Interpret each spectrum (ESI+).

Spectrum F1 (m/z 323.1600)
1. 164.1075 <100> = C10H14NO+ (C6H9NO4 lost)
2. 323.1604 <24> = precursor
3. 210.1131 <18> = C11H16NO3+ (C5H7NO2 lost)
4. 96.0451 <16> = C5H6NO+
5. 277.1920 <16>
6. 245.1290 <14> = C14H17N2O2+ (C2H6O3 lost)
7. 203.1187 <12> = C12H15N2O+ (C4H8O4 lost)
8. 305.1514 <12> = C16H21N2O4+ (H2O lost)
9. 235.0587 <11>
10. 70.0659 <7> = C4H8N+
11. 164.0732 <6>
12. 81.0343 <5> = C5H5O+
13. 86.0972 <5> = C5H12N+
14. 305.1159 <4>
Which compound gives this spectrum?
C16H23N2O5+; most likely C16H22N2O5 as [M+H]+. No structure assigned. Estimated probability 0.86. It comes off at 426 s.

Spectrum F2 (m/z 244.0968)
1. 244.0974 <100> = precursor
2. 81.0342 <82> = C5H5O+ (C9H9NO2 lost)
3. 198.1323 <37>
4. 70.0659 <30> = C4H8N+ (C10H6O3 lost)
5. 149.0601 <28> = C9H9O2+ (C5H5NO lost)
6. 86.0972 <27>
7. 87.1005 <12>
8. 129.0663 <9>
9. 226.1272 <8>
10. 226.0877 <7> = C14H12NO2+ (H2O lost)
11. 198.0941 <7>
12. 130.0701 <7>
13. 84.0452 <6> = C4H6NO+ (C10H8O2 lost)
14. 147.0771 <5>
Annotation?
The ion is C14H14NO3+. Estimated probability 0.98. It comes off at 428 s.

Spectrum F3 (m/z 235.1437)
1. 235.1453 <100> = precursor
2. 120.0814 <10> = C8H10N+ (C5H9NO2 lost)
3. 207.1135 <9> = C11H15N2O2+ (C2H4 lost)
4. 122.0605 <7> = C7H8NO+ (C6H11NO lost)
5. 217.1342 <7> = C13H17N2O+ (H2O lost)
6. 60.0452 <7> = C2H6NO+ (C11H13NO lost)
7. 136.0762 <6> = C8H10NO+ (C5H9NO lost)
8. 148.0612 <6>
9. 194.0820 <4>
10. 74.0608 <4> = C3H8NO+ (C10H11NO lost)
11. 72.0815 <4> = C4H10N+ (C9H9NO2 lost)
12. 161.0606 <4> = C10H9O2+ (C3H10N2 lost)
13. 190.0848 <3>
14. 176.0713 <3> = C10H10NO2+ (C3H9N lost)
What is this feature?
Tentative composition C13H19N2O2+. Estimated probability 0.81. It comes off at 426 s.

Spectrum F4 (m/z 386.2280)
1. 144.1024 <100> = C7H14NO2+
2. 215.1399 <87> = C10H19N2O3+ (C8H13NO3 lost)
3. 130.0868 <62> = C6H12NO2+
4. 70.0659 <37> = C4H8N+
5. 116.0712 <36> = C5H10NO2+
6. 369.1453 <31>
7. 339.1349 <31>
8. 243.1711 <31> = C12H23N2O3+ (C6H9NO3 lost)
9. 86.0973 <12> = C5H12N+
10. 213.1241 <11> = C10H17N2O3+ (C8H15NO3 lost)
11. 183.1136 <11> = C9H15N2O2+
12. 192.1025 <8> = C11H14NO2+ (C7H18N2O4 lost)
13. 115.0395 <7> = C5H7O3+
14. 72.0816 <7> = C4H10N+
Identity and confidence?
C18H32N3O6+; most likely C18H31N3O6 as [M+H]+. No structure assigned. Likely class: Carboxylic acids and derivatives. Estimated probability 0.93. It comes off at 435 s.

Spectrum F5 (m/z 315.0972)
1. 315.0989 <100> = precursor
2. 297.0882 <33> = C16H13N2O4+ (H2O lost)
3. 269.0928 <10> = C15H13N2O3+ (CH2O2 lost)
4. 209.0717 <7> = C13H9N2O+ (C3H6O4 lost)
5. 251.0821 <3> = C15H11N2O2+ (CH2O2 + H2O lost)
6. 86.0972 <3>
7. 70.0660 <2> = C4H8N+
8. 183.1132 <2>
9. 298.0883 <2>
10. 256.0969 <2>
11. 271.1683 <2>
12. 227.0812 <1>
13. 97.0292 <1>
14. 226.0742 <1>
Annotation?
Tentative composition C16H15N2O5+. Estimated probability 0.72. It comes off at 434 s.

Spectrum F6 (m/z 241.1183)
1. 181.0978 <100> = C9H13N2O2+ (C2H4O2 lost)
2. 163.0872 <83> = C9H11N2O+ (C2H6O3 lost)
3. 241.1192 <51> = precursor
4. 135.0922 <51> = C8H11N2+ (C3H6O4 lost)
5. 223.1086 <22> = C11H15N2O3+ (H2O lost)
6. 151.0871 <18> = C8H11N2O+ (C3H6O3 lost)
7. 195.1134 <17> = C10H15N2O2+ (CH2O2 lost)
8. 123.0922 <7> = C7H11N2+ (C4H6O4 lost)
9. 165.1028 <6> = C9H13N2O+ (C2H4O3 lost)
10. 209.0929 <6> = C10H13N2O3+ (CH4O lost)
11. 137.0715 <5> = C7H9N2O+ (C4H8O3 lost)
12. 70.0660 <5> = C4H8N+ (C7H9NO4 lost)
13. 199.1081 <3>
14. 182.1010 <3>
Best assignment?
C11H17N2O4+; most likely C11H16N2O4 as [M+H]+. No structure assigned. Estimated probability 0.92. It comes off at 421 s.

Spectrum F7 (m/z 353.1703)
1. 353.1734 <100> = precursor
2. 160.0973 <58> = C7H14NO3+ (C10H11NO3 lost)
3. 275.1036 <34> = C14H15N2O4+ (C3H10O2 lost)
4. 183.0924 <32> = C12H11N2+ (C5H14O6 lost)
5. 70.0660 <25> = C4H8N+
6. 335.1252 <21>
7. 194.0820 <20> = C10H12NO3+ (C7H13NO3 lost)
8. 208.1004 <19> = C14H12N2+•
9. 194.1179 <17> = C11H16NO2+ (C6H9NO4 lost)
10. 86.0973 <16> = C5H12N+
11. 110.0608 <15> = C6H8NO+
12. 120.0811 <11> = C8H10N+
13. 335.1637 <8>
14. 317.1149 <8>
What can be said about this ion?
C17H25N2O6+; most likely C17H24N2O6 as [M+H]+. No structure assigned. Estimated probability 0.78. It comes off at 421 s.

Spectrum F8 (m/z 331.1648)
1. 331.1666 <100> = precursor
2. 259.1448 <78> = C15H19N2O2+ (C3H4O2 lost)
3. 241.1343 <20> = C15H17N2O+ (C3H6O3 lost)
4. 286.1445 <14> = C17H20NO3+ (CH3NO lost)
5. 105.0706 <6> = C8H9+
6. 227.1190 <4> = C14H15N2O+ (C4H8O3 lost)
7. 245.1294 <3> = C14H17N2O2+ (C4H6O2 lost)
8. 260.1480 <3>
9. 87.0447 <2>
10. 86.0971 <2>
11. 70.0660 <2>
12. 72.0817 <2>
13. 313.1201 <2>
14. 172.0971 <1>
Which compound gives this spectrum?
Level 4: C18H22N2O4 | [M+H]+. It comes off at 432 s.

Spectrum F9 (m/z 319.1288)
1. 273.1241 <100> = C15H17N2O3+ (CH2O2 lost)
2. 194.0818 <60> = C10H12NO3+ (C6H7NO2 lost)
3. 319.1304 <58> = precursor
4. 70.0660 <52> = C4H8N+
5. 86.0972 <18> = C5H12N+
6. 148.0760 <16> = C9H10NO+ (C7H9NO4 lost)
7. 160.0974 <13> = C7H14NO3+ (C9H5NO2 lost)
8. 288.1238 <12>
9. 255.1359 <12>
10. 302.1392 <12>
11. 147.0446 <10> = C9H7O2+ (C7H12N2O3 lost)
12. 301.1201 <8> = C16H17N2O4+ (H2O lost)
13. 114.0919 <7> = C6H12NO+
14. 107.0498 <7> = C7H7O+
Best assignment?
C16H19N2O5+; most likely C16H18N2O5 as [M+H]+. No structure assigned. Estimated probability 0.85. It comes off at 421 s.

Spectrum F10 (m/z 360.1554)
1. 158.0969 <100> = C11H12N+
2. 245.1292 <54> = C14H17N2O2+ (C4H5NO3 lost)
3. 70.0660 <28> = C4H8N+
4. 185.0564 <20> = C7H9N2O4+ (C11H13NO lost)
5. 213.1242 <17> = C10H17N2O3+ (C8H5NO2 lost)
6. 185.1080 <15> = C12H13N2+ (C6H9NO5 lost)
7. 86.0972 <15> = C5H12N+
8. 217.1343 <10> = C13H17N2O+ (C5H5NO4 lost)
9. 72.0816 <10> = C4H10N+
10. 170.0968 <9> = C12H12N+ (C6H10N2O5 lost)
11. 342.1350 <9>
12. 343.1301 <9> = C18H19N2O5+ (NH3 lost)
13. 168.0812 <8> = C12H10N+ (C6H12N2O5 lost)
14. 203.0667 <8> = C7H11N2O5+ (C11H11N lost)
What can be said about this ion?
Formula C18H21N3O5 ([M+H]+), rings plus double bonds: 10. No structure assigned. It comes off at 433 s.

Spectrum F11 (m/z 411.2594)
1. 197.1290 <100> = C10H17N2O2+
2. 72.0816 <41> = C4H10N+
3. 169.1337 <30> = C9H17N2O+
4. 70.0660 <23> = C4H8N+
5. 116.0712 <17> = C5H10NO2+
6. 296.1981 <13> = C15H26N3O3+ (C5H9NO2 lost)
7. 264.1792 <8>
8. 86.0972 <8> = C5H12N+
9. 312.1926 <7> = C15H26N3O4+ (C5H9NO lost)
10. 156.0775 <6> = C6H10N3O2+
11. 215.1402 <5> = C10H19N2O3+ (C10H16N2O2 lost)
12. 96.0451 <4> = C5H6NO+
13. 252.1432 <4>
14. 168.1387 <4>
Annotation?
C20H35N4O5+; most likely C20H34N4O5 as [M+H]+. No structure assigned. Likely class: Polypeptides. Estimated probability 0.96. It comes off at 426 s.
Candidates for C20H34N4O5 [M+H]+, with the chance of each: CC(C)C(N)C(=O)N1CCCC1C(=O)NC(C(=O)N1CCCC1C(=O)O)C(C)C (in silico), p=0.21; Pro-Val-Val-Pro, CC(C)C(NC(=O)C1CCCN1)C(=O)NC(C(=O)N1CCCC1C(=O)O)C(C)C, p=0.04; other, p=0.75

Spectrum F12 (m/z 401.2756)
1. 72.0816 <100> = C4H10N+
2. 185.1655 <82> = C10H21N2O+
3. 86.0972 <75> = C5H12N+
4. 213.1604 <53> = C11H21N2O2+ (C8H16N2O3 lost)
5. 269.1505 <37> = C13H21N2O4+ (C6H16N2O lost)
6. 189.1239 <36> = C8H17N2O3+
7. 152.0824 <31> = C7H10N3O+
8. 116.0711 <24> = C5H10NO2+
9. 180.0777 <24> = C8H10N3O2+
10. 70.0660 <23> = C4H8N+
11. 221.1291 <17>
12. 110.0719 <16> = C5H8N3+
13. 239.1399 <8> = C12H19N2O3+ (C7H18N2O2 lost)
14. 147.1132 <7> = C6H15N2O2+
Annotation?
C19H37N4O5+; most likely C19H36N4O5 as [M+H]+. No structure assigned. Likely class: Polypeptides. Estimated probability 0.91. It comes off at 421 s.

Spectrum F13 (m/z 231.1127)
1. 231.1133 <100> = precursor
2. 203.1185 <53> = C12H15N2O+ (CO lost)
3. 72.0816 <41> = C4H10N+ (C9H5NO2 lost)
4. 120.0814 <38> = C8H10N+ (C5H5NO2 lost)
5. 91.0550 <34> = C7H7+ (C6H8N2O2 lost)
6. 146.0606 <29> = C9H8NO+ (C4H7NO lost)
7. 70.0660 <14> = C4H8N+ (C9H7NO2 lost)
8. 86.0972 <11>
9. 175.0876 <10> = C10H11N2O+ (C3H4O lost)
10. 186.0914 <10> = C12H12NO+ (CH3NO lost)
11. 158.0969 <9> = C11H12N+ (C2H3NO2 lost)
12. 58.0660 <8> = C3H8N+ (C10H7NO2 lost)
13. 118.0868 <7>
14. 84.0453 <6> = C4H6NO+ (C9H9NO lost)
What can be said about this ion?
The ion is C13H15N2O2+. Estimated probability 1.00. It comes off at 427 s.

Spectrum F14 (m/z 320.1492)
1. 320.1519 <100> = precursor
2. 288.1241 <33> = C16H18NO4+ (CH4O lost)
3. 70.0660 <32> = C4H8N+
4. 302.1402 <10> = C17H20NO4+ (H2O lost)
5. 270.1138 <5> = C16H16NO3+ (CH6O2 lost)
6. 155.0820 <5>
7. 96.0452 <4> = C5H6NO+
8. 274.1290 <4>
9. 302.1037 <3>
10. 127.0869 <2>
11. 86.0972 <2> = C5H12N+
12. 116.0714 <2> = C5H10NO2+
13. 289.1273 <2>
14. 176.0709 <2> = C10H10NO2+ (C7H12O3 lost)
Best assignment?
C17H22NO5+; most likely C17H21NO5 as [M+H]+. No structure assigned. Estimated probability 0.86. It comes off at 423 s.

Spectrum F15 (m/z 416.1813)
1. 339.1348 <100> = C19H19N2O4+ (C2H7NO2 lost)
2. 399.1566 <52> = C21H23N2O6+ (NH3 lost)
3. 254.1394 <24> = C13H20NO4+ (C8H6N2O2 lost)
4. 128.0711 <23> = C6H10NO2+
5. 369.1454 <18> = C20H21N2O5+ (CH5NO lost)
6. 236.1290 <13> = C13H18NO3+ (C8H8N2O3 lost)
7. 96.0451 <10> = C5H6NO+
8. 86.0972 <9> = C5H12N+
9. 174.1129 <8> = C8H16NO3+
10. 381.1451 <8> = C21H21N2O5+ (H2O + NH3 lost)
11. 70.0660 <8> = C4H8N+
12. 207.1134 <7> = C11H15N2O2+
13. 72.0816 <6> = C4H10N+
14. 253.1194 <5> = C12H17N2O4+ (C9H9NO2 lost)
Best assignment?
The ion is C21H26N3O6+. Estimated probability 0.96. It comes off at 431 s.

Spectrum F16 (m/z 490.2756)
1. 406.2357 <100> = C21H32N3O5+ (CH8O4 lost)
2. 230.1396 <62> = C11H20NO4+
3. 263.1759 <53> = C15H23N2O2+
4. 70.0660 <51> = C4H8N+
5. 454.2570 <46> = C22H36N3O7+ (2 H2O lost)
6. 291.1714 <44>
7. 216.1239 <42> = C10H18NO4+
8. 248.1499 <33> = C11H22NO5+
9. 436.2469 <32> = C22H34N3O6+ (3 H2O lost)
10. 86.0972 <30> = C5H12N+
11. 311.1973 <28> = C16H27N2O4+ (C6H13NO5 lost)
12. 179.0707 <27> = C10H11O3+
13. 116.0712 <24> = C5H10NO2+
14. 234.1346 <22> = C10H20NO5+
Best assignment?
C22H40N3O9+; most likely C22H39N3O9 as [M+H]+. No structure assigned. Likely class: Carboxylic acids and derivatives. Estimated probability 0.97. It comes off at 422 s.

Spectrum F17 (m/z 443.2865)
1. 211.1449 <100> = C11H19N2O2+
2. 183.1498 <80> = C10H19N2O+
3. 86.0972 <70> = C5H12N+
4. 229.1191 <67> = C10H17N2O4+
5. 70.0660 <66> = C4H8N+
6. 330.2034 <40> = C15H28N3O5+ (C6H11NO lost)
7. 128.0712 <35> = C6H10NO2+
8. 72.0816 <30> = C4H10N+
9. 116.0712 <28> = C5H10NO2+
10. 201.1239 <23> = C9H17N2O3+
11. 148.0610 <19> = C5H10NO4+
12. 227.1397 <17> = C11H19N2O3+
13. 197.1291 <16> = C10H17N2O2+
14. 215.1401 <16> = C10H19N2O3+
Annotation?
C21H39N4O6+; most likely C21H38N4O6 as [M+H]+. No structure assigned. Likely class: Polypeptides. Estimated probability 0.97. It comes off at 423 s.

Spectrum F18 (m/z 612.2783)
1. 253.1301 <100>
2. 70.0660 <81> = C4H8N+
3. 235.1198 <71> = C11H15N4O2+
4. 156.0773 <57> = C6H10N3O2+
5. 120.0813 <37> = C8H10N+
6. 612.2874 <21> = precursor
7. 110.0719 <21> = C5H8N3+
8. 207.1248 <14> = C10H15N4O+
9. 116.0711 <5> = C5H10NO2+
10. 342.1436 <4>
11. 86.0970 <4>
12. 166.0613 <4>
13. 594.2797 <4>
14. 566.2786 <3>
Best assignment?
C29H38N7O8+; most likely C29H37N7O8 as [M+H]+. No structure assigned. Estimated probability 0.98. It comes off at 426 s.

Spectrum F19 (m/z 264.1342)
1. 135.0921 <100> = C8H11N2+ (C5H7NO3 lost)
2. 264.1354 <79> = precursor
3. 72.0816 <17> = C4H10N+ (C9H8N2O3 lost)
4. 116.0712 <6> = C5H10NO2+ (C8H8N2O lost)
5. 120.0813 <4> = C8H10N+ (C5H8N2O3 lost)
6. 121.0848 <4>
7. 246.1146 <3>
8. 117.0748 <3>
9. 166.0869 <3>
10. 218.0813 <3>
11. 136.0957 <2>
12. 218.1209 <2>
13. 70.0658 <2>
14. 175.0637 <1>
Identity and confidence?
Tentative composition C13H18N3O3+. Estimated probability 0.59. It comes off at 429 s.

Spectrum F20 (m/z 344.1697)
1. 326.1617 <100> = C16H24NO6+ (H2O lost)
2. 72.0816 <40> = C4H10N+
3. 296.1504 <39> = C15H22NO5+ (CH4O2 lost)
4. 280.1552 <30> = C15H22NO4+ (CH2O2 + H2O lost)
5. 116.0712 <27> = C5H10NO2+
6. 86.0972 <26> = C5H12N+
7. 187.0760 <22> = C12H11O2+ (C4H15NO5 lost)
8. 140.0348 <20> = C6H6NO3+
9. 120.0813 <17> = C8H10N+
10. 70.0660 <17> = C4H8N+
11. 308.1505 <13> = C16H22NO5+ (2 H2O lost)
12. 152.0825 <12>
13. 201.1240 <12>
14. 126.0553 <10> = C6H8NO2+
What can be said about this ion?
Tentative composition C16H26NO7+. Another ion of the same compound would help confirm this. Estimated probability 0.63. It comes off at 426 s.

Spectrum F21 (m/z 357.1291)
1. 165.1028 <100> = C9H13N2O+ (C6H8O7 lost)
2. 86.0972 <29> = C5H12N+
3. 197.1290 <19> = C10H17N2O2+ (C5H4O6 lost)
4. 147.0921 <17> = C9H11N2+
5. 70.0660 <17> = C4H8N+
6. 134.0455 <14> = C4H8NO4+
7. 116.0713 <13> = C5H10NO2+
8. 183.1133 <10> = C9H15N2O2+ (C6H6O6 lost)
9. 181.0498 <9> = C9H9O4+ (C6H12N2O4 lost)
10. 195.1133 <7> = C10H15N2O2+ (C5H6O6 lost)
11. 194.0818 <7> = C10H12NO3+ (C5H9NO5 lost)
12. 293.1512 <6>
13. 339.1190 <6> = C15H19N2O7+ (H2O lost)
14. 84.0451 <6> = C4H6NO+
What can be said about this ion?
Tentative composition C15H21N2O8+. Estimated probability 0.56. It comes off at 422 s.

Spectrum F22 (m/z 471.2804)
1. 227.1033 <100> = C10H15N2O4+
2. 199.1811 <82> = C11H23N2O+
3. 86.0972 <64> = C5H12N+
4. 227.1760 <42> = C12H23N2O2+
5. 70.0660 <29> = C4H8N+
6. 116.0713 <27> = C5H10NO2+
7. 245.1116 <13>
8. 243.1348 <10> = C11H19N2O4+
9. 209.0929 <7> = C10H13N2O3+
10. 217.1347 <6> = C13H17N2O+
11. 407.2370 <5>
12. 102.0556 <5> = C4H8NO2+
13. 226.1194 <4>
14. 72.0816 <4>
Annotation?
C22H39N4O7+; most likely C22H38N4O7 as [M+H]+. No structure assigned. Estimated probability 0.98. It comes off at 433 s.

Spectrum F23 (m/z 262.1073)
1. 262.1078 <100> = precursor
2. 91.0549 <48> = C7H7+ (C7H9NO4 lost)
3. 198.0919 <23> = C13H12NO+ (CH2O2 + H2O lost)
4. 175.0634 <17> = C10H9NO2+•
5. 244.0972 <10> = C14H14NO3+ (H2O lost)
6. 200.1075 <10> = C13H14NO+ (CH2O3 lost)
7. 116.0713 <5> = C5H10NO2+ (C9H6O2 lost)
8. 120.0813 <4> = C8H10N+ (C6H6O4 lost)
9. 180.0814 <4> = C13H10N+ (CH6O4 lost)
10. 181.0654 <3> = C13H9O+ (CH7NO3 lost)
11. 72.0816 <3> = C4H10N+ (C10H6O4 lost)
12. 244.0612 <3>
13. 70.0660 <2> = C4H8N+ (C10H8O4 lost)
14. 216.1237 <2>
Which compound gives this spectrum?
The ion is C14H16NO4+. Estimated probability 1.00. It comes off at 431 s.

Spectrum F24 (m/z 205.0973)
1. 120.0813 <100> = C8H10N+ (C3H3NO2 lost)
2. 205.0983 <46> = precursor
3. 177.1030 <30> = C10H13N2O+ (CO lost)
4. 132.0812 <18> = C9H10N+ (C2H3NO2 lost)
5. 121.0653 <10> = C8H9O+ (C3H4N2O lost)
6. 160.0762 <9> = C10H10NO+ (CH3NO lost)
7. 131.0496 <9> = C9H7O+ (C2H6N2O lost)
8. 148.0761 <7> = C9H10NO+ (C2H3NO lost)
9. 85.0292 <5> = C4H5O2+ (C7H8N2 lost)
10. 91.0549 <4>
11. 109.0290 <3>
12. 114.0430 <3>
13. 97.0291 <3>
14. 93.0706 <3>
Which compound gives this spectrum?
The ion is C11H13N2O2+. Likely class: Carboxylic acids and derivatives. Estimated probability 1.00. It comes off at 423 s.

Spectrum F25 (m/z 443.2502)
1. 211.1449 <100> = C11H19N2O2+
2. 183.1499 <80> = C10H19N2O+
3. 86.0972 <72> = C5H12N+
4. 70.0660 <68> = C4H8N+
5. 229.1192 <64> = C10H17N2O4+
6. 128.0712 <38> = C6H10NO2+
7. 330.2032 <38> = C15H28N3O5+ (C5H7NO2 lost)
8. 72.0817 <32> = C4H10N+
9. 116.0712 <26> = C5H10NO2+
10. 201.1238 <21> = C9H17N2O3+
11. 148.0609 <20> = C5H10NO4+
12. 227.1399 <17> = C11H19N2O3+
13. 215.1398 <16> = C10H19N2O3+
14. 197.1292 <16> = C10H17N2O2+
What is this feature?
C20H35N4O7+; most likely C20H34N4O7 as [M+H]+. No structure assigned. Estimated probability 0.98. It comes off at 424 s.

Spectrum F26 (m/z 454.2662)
1. 226.1194 <100> = C10H16N3O3+
2. 70.0659 <55> = C4H8N+
3. 116.0712 <32> = C5H10NO2+
4. 339.2031 <17> = C16H27N4O4+ (C5H9NO2 lost)
5. 72.0816 <17> = C4H10N+
6. 86.0972 <12> = C5H12N+
7. 229.1551 <11> = C11H21N2O3+
8. 198.1266 <11>
9. 115.0871 <9> = C5H11N2O+
10. 227.1030 <8> = C10H15N2O4+
11. 247.1448 <8> = C14H19N2O2+
12. 110.0717 <7> = C5H8N3+
13. 406.2372 <7>
14. 295.1665 <7> = C15H23N2O4+ (C6H13N3O2 lost)
Which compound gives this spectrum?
C21H36N5O6+; most likely C21H35N5O6 as [M+H]+. No structure assigned. Likely class: Polypeptides. Estimated probability 1.00. It comes off at 432 s.

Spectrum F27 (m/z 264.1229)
1. 264.1239 <100> = precursor
2. 116.0713 <28> = C5H10NO2+ (C9H8O2 lost)
3. 70.0660 <21> = C4H8N+ (C10H10O4 lost)
4. 220.0977 <21> = C12H14NO3+ (C2H4O lost)
5. 120.0813 <20> = C8H10N+ (C6H8O4 lost)
6. 218.0822 <19> = C12H12NO3+ (C2H6O lost)
7. 121.0848 <18>
8. 117.0747 <15>
9. 246.1127 <12> = C14H16NO3+ (H2O lost)
10. 218.1199 <7>
11. 86.0972 <7> = C5H12N+ (C9H6O4 lost)
12. 246.0763 <6>
13. 175.0876 <5>
14. 236.0924 <5> = C12H14NO4+ (C2H4 lost)
Identity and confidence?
The ion is C14H18NO4+. Likely class: Carboxylic acids and derivatives. May be an in-source fragment. Estimated probability 1.00. It comes off at 421 s.

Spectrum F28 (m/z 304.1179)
1. 304.1188 <100> = precursor
2. 286.1078 <12> = C16H16NO4+ (H2O lost)
3. 246.0768 <10> = C13H12NO4+ (C3H6O lost)
4. 268.0974 <10> = C16H14NO3+ (2 H2O lost)
5. 226.0868 <5> = C14H12NO2+ (C2H6O3 lost)
6. 216.0662 <3> = C12H10NO3+ (C4H8O2 lost)
7. 244.0975 <3> = C14H14NO3+ (C2H4O2 lost)
8. 188.0709 <3> = C11H10NO2+ (C5H8O3 lost)
9. 144.1024 <3>
10. 240.1019 <2>
11. 260.0920 <2> = C14H14NO4+ (C2H4O lost)
12. 258.1125 <2>
13. 145.1059 <2>
14. 286.1620 <2>
What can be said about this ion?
The ion is C16H18NO5+. Estimated probability 1.00. It comes off at 432 s.

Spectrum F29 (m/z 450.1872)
1. 245.1140 <100> = C10H17N2O5+
2. 178.0869 <97> = C10H12NO2+
3. 70.0660 <62> = C4H8N+
4. 116.0712 <12> = C5H10NO2+
5. 72.0816 <11> = C4H10N+
6. 86.0972 <10> = C5H12N+
7. 288.1235 <7> = C16H18NO4+ (C5H10N2O4 lost)
8. 366.2030 <7> = C18H28N3O5+ (C3O3 lost)
9. 267.1353 <6> = C13H19N2O4+ (C8H9NO4 lost)
10. 132.0810 <6> = C9H10N+
11. 257.1122 <6>
12. 307.1307 <6> = C15H19N2O5+ (C6H9NO3 lost)
13. 194.0816 <5> = C10H12NO3+
14. 275.1408 <5> = C15H19N2O3+ (C6H9NO5 lost)
Annotation?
C21H28N3O8+; most likely C21H27N3O8 as [M+H]+. No structure assigned. Estimated probability 0.98. It comes off at 433 s.

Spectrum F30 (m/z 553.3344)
1. 244.1300 <100> = C10H18N3O4+
2. 197.1290 <50> = C10H17N2O2+
3. 70.0660 <25> = C4H8N+
4. 169.1342 <21> = C9H17N2O+
5. 147.0770 <20> = C5H11N2O3+
6. 357.2141 <8> = C16H29N4O5+ (C10H16N2O2 lost)
7. 227.1034 <6> = C10H15N2O4+
8. 86.0972 <6> = C5H12N+
9. 310.2131 <5> = C16H28N3O3+
10. 211.1447 <4>
11. 72.0816 <3>
12. 110.0719 <3>
13. 245.1137 <3>
14. 183.1491 <3>
What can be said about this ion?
C26H45N6O7+; most likely C26H44N6O7 as [M+H]+. No structure assigned. Likely class: Polypeptides. Estimated probability 0.99. It comes off at 426 s.

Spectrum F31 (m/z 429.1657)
1. 429.1675 <100> = precursor
2. 86.0972 <41> = C5H12N+
3. 183.1499 <29> = C10H19N2O+
4. 70.0659 <24> = C4H8N+
5. 211.1448 <20> = C11H19N2O2+
6. 411.1572 <18> = C22H23N2O6+ (H2O lost)
7. 201.0875 <17> = C8H13N2O4+
8. 383.1615 <15> = C21H23N2O5+ (CH2O2 lost)
9. 116.0712 <13> = C5H10NO2+
10. 72.0816 <9> = C4H10N+
11. 197.1289 <6> = C10H17N2O2+
12. 229.1558 <5>
13. 173.0926 <5> = C7H13N2O3+
14. 368.1373 <4> = C20H20N2O5+•
What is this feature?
Level 4: C22H24N2O7 | [M+H]+. It comes off at 427 s.

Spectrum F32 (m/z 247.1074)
1. 156.0814 <100> = C11H10N+ (C2H5NO3 lost)
2. 247.1098 <57> = precursor
3. 230.0822 <40> = C13H12NO3+ (NH3 lost)
4. 174.0921 <27> = C11H12NO+ (C2H3NO2 lost)
5. 188.0713 <23> = C11H10NO2+ (C2H5NO lost)
6. 132.0814 <17> = C9H10N+ (C4H5NO3 lost)
7. 229.0984 <14> = C13H13N2O2+ (H2O lost)
8. 202.0872 <14> = C12H12NO2+ (CH3NO lost)
9. 184.0766 <12> = C12H10NO+ (CH5NO2 lost)
10. 86.0972 <12>
11. 144.0814 <12> = C10H10N+ (C3H5NO3 lost)
12. 170.0608 <11> = C11H8NO+ (C2H7NO2 lost)
13. 120.0813 <8> = C8H10N+ (C5H5NO3 lost)
14. 72.0817 <8> = C4H10N+ (C9H5NO3 lost)
Identity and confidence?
The ion is C13H15N2O3+. Estimated probability 1.00. It comes off at 428 s.

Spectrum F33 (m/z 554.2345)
1. 470.1915 <100> = C21H30N2O10+•
2. 70.0659 <70> = C4H8N+
3. 264.1234 <53> = C14H18NO4+
4. 295.1451 <50> = C18H19N2O2+
5. 245.1117 <50>
6. 518.2152 <31> = C25H32N3O9+ (2 H2O lost)
7. 343.1667 <29> = C19H23N2O4+
8. 244.1302 <24> = C10H18N3O4+
9. 86.0972 <24> = C5H12N+
10. 500.2026 <21> = C22H32N2O11+•
11. 197.1293 <17> = C10H17N2O2+
12. 198.0922 <16> = C13H12NO+
13. 228.1029 <16> = C14H14NO2+
14. 325.1557 <15> = C19H21N2O3+
What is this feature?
C25H36N3O11+; most likely C25H35N3O11 as [M+H]+. No structure assigned. Likely class: Carboxylic acids and derivatives. Estimated probability 0.97. It comes off at 421 s.

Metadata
Source given for the study: cereal vinegar sediment (food)
MS platform: Q Exactive HF-X
This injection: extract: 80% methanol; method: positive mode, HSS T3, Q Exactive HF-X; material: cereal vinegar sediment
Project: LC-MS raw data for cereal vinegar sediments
